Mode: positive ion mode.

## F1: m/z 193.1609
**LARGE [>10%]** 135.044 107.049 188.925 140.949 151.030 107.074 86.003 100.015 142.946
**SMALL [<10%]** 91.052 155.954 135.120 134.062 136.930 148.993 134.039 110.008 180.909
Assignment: Unknown. It comes off at 4.6 min.

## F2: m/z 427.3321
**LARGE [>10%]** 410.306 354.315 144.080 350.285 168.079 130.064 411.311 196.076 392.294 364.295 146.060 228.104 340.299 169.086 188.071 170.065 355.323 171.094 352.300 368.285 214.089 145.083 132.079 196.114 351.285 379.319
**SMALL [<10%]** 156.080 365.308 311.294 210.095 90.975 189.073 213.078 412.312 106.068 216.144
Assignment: Ion formula C27H43N2O2+; adduct and structure open. Estimated probability 0.95. It comes off at 6.4 min.
Annotated peaks: 410.306 C27H40NO2+; 392.294 C27H38NO+; 355.323 C25H41N+•; 354.315 C25H40N+; 352.300 C25H38N+; 350.285 C25H36N+; 340.299 C24H38N+; 311.294 C20H39O2+; 196.076 C13H10NO+; 188.071 C11H10NO2+; 156.080 C11H10N+; 146.060 C9H8NO+; 144.080 C10H10N+; 130.064 C9H8N+

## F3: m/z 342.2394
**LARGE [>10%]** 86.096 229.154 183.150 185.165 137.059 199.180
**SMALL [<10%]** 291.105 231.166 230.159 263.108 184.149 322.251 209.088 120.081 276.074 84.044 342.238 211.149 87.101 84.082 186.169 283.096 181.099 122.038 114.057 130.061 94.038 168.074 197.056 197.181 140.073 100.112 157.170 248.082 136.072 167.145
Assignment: Ion C17H32N3O4+, likely [M+H]+ of C17H31N3O4; structure open. Class: Carboxylic acids and derivatives. Estimated probability 0.84. It comes off at 2.6 min.
Candidates for C17H31N3O4 [M+H]+, with the chance of each: 0.09 diprotin A, CCC(C)C(N)C(=O)N1CCCC1C(=O)NC(C(=O)O)C(C)CC; 0.05 Leu-Pro-Ile, CCC(C)C(NC(=O)C1CCCN1C(=O)C(N)CC(C)C)C(=O)O; 0.03 CCC(C)C(N)C(=O)NCC1CCC(C(=O)NC(C)C(=O)O)CC1; 0.03 Ile-Pro-Leu, CCC(C)C(N)C(=O)N1CCCC1C(=O)NC(CC(C)C)C(=O)O; 0.80 none of these
Annotated peaks: 342.238 C17H32N3O4+ (precursor); 229.154 C11H21N2O3+; 199.180 C11H23N2O+; 185.165 C10H21N2O+; 183.150 C10H19N2O+; 137.059 C8H9O2+; 120.081 C8H10N+; 86.096 C5H12N+; 84.044 C4H6NO+

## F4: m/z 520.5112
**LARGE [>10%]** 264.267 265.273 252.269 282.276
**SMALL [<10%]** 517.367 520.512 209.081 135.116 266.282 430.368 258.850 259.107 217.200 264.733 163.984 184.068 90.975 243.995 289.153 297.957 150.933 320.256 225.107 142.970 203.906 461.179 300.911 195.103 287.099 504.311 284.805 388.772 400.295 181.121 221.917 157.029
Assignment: Fragments are those of a ceramide. Mass fits Cer 18:1;O2/16:0, C34H67NO3, as [M+H-H2O]+. It comes off at 6.9 min.
Annotated peaks: 520.512 C34H66NO2+ (precursor); 264.267 C18H34N+; 252.269 C17H34N+; 135.116 C10H15+

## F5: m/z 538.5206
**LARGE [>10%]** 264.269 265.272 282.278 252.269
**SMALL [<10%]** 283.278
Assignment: Lipid: Cer 18:1;O2/16:0 (C34H67NO3, [M+H]+). It comes off at 6.9 min.
Annotated peaks: 282.278 C18H36NO+; 264.269 C18H34N+; 252.269 C17H34N+

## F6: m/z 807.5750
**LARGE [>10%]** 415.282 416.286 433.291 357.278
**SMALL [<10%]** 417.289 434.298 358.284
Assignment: Ion formula C48H80NaO8+; adduct and structure open. Class: Steroids and steroid derivatives. Estimated probability 1.00. It comes off at 5.9 min.
Annotated peaks: 433.291 C24H42NaO5+; 357.278 C24H37O2+

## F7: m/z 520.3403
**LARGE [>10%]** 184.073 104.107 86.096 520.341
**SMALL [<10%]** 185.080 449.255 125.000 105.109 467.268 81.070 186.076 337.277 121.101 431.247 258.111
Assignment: Level 3: LPC 18:2 | C26H50NO7P | [M+H]+. It comes off at 6.0 min.
Annotated peaks: 520.341 C26H51NO7P+ (precursor); 185.080 C9H13O4+; 184.073 C5H15NO4P+; 125.000 C2H6O4P+; 104.107 C5H14NO+; 86.096 C5H12N+

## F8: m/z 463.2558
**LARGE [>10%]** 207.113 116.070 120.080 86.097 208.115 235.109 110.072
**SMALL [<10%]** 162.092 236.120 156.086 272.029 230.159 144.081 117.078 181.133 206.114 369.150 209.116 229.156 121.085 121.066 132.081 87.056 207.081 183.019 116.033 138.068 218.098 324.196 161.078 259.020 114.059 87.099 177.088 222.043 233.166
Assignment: Ion C23H35N4O6+, likely [M+H]+ of C23H34N4O6; structure open. Class: Polypeptides. Estimated probability 0.92. It comes off at 2.7 min.
Candidates for C23H34N4O6 [M+H]+, with the chance of each: 0.07 CCC(C)C(NC(=O)C(Cc1ccccc1)NC(=O)C(N)CO)C(=O)N1CCCC1C(=O)O (in silico); 0.07 CC(C)CC(NC(=O)C(Cc1ccccc1)NC(=O)C(N)CO)C(=O)N1CCCC1C(=O)O (in silico); 0.86 none of these
Annotated peaks: 235.109 C12H15N2O3+; 207.113 C11H15N2O2+; 144.081 C10H10N+; 120.080 C8H10N+; 116.070 C5H10NO2+; 86.097 C5H12N+

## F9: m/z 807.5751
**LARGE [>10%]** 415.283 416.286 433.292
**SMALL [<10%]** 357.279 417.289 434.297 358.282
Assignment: Ion formula C48H80NaO8+; adduct and structure open. Class: Steroids and steroid derivatives. Estimated probability 1.00. It comes off at 5.9 min.
Annotated peaks: 357.279 C24H37O2+

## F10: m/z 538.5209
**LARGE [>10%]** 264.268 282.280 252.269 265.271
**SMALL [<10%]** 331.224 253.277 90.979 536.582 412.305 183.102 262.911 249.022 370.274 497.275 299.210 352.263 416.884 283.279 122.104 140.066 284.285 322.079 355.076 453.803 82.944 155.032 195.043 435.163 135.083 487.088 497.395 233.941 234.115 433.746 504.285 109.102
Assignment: Lipid: Cer 18:1;O2/16:0 (C34H67NO3, [M+H]+). It comes off at 6.8 min.
Annotated peaks: 282.280 C18H36NO+; 264.268 C18H34N+; 252.269 C17H34N+

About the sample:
Source: Treponema denticola
Acquired on: maXis
Preparation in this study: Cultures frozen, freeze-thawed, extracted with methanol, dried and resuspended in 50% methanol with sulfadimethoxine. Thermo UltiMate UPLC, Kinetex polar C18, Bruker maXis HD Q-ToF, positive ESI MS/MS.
This injection: medium: fecal culture medium with bile salts; time: 72 h anaerobic incubation; extract: methanol; strain: Treponema denticola AL_2; material: bacterial culture; method: polar C18 reverse phase, positive ESI, maXis Q-ToF
Project: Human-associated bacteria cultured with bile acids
